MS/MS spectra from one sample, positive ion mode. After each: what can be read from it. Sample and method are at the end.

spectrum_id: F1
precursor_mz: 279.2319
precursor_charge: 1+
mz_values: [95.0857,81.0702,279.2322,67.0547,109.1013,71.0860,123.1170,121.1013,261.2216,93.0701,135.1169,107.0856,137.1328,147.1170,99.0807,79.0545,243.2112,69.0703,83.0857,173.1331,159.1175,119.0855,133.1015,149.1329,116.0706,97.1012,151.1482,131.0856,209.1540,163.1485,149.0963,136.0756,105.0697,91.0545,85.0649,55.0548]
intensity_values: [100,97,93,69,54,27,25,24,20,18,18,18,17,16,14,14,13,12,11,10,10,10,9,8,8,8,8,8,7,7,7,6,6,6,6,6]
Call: The ion is C18H31O2+. Likely class: Fatty Acyls. Observed at 11.0 min.

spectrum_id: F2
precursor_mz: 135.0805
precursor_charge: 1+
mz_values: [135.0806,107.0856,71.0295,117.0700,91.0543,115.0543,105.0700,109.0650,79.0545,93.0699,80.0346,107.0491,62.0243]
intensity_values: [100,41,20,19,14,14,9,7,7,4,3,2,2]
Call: The ion is C9H11O+. Observed at 11.0 min.

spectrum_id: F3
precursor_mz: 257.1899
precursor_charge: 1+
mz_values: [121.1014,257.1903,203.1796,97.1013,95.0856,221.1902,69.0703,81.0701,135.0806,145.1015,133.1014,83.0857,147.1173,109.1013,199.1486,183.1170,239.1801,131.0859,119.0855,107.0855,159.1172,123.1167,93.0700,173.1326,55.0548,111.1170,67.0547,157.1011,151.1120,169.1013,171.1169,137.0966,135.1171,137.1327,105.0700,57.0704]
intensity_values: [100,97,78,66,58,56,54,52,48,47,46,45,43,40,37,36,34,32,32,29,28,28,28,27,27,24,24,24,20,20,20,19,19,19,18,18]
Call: The ion is C18H25O+. Observed at 11.0 min.

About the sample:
Species: Bacteroides thetaiotaomicron
MS platform: Q Exactive
Preparation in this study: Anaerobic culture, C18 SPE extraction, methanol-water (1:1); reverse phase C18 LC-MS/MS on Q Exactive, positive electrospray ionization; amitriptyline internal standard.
Sample metadata: medium: PSB; strain: VPI-5482; treatment: Pickles extract; extract: C18 SPE, methanol-water (1:1); time: 72 h; method: C18 reverse phase, positive mode, Q Exactive
Study: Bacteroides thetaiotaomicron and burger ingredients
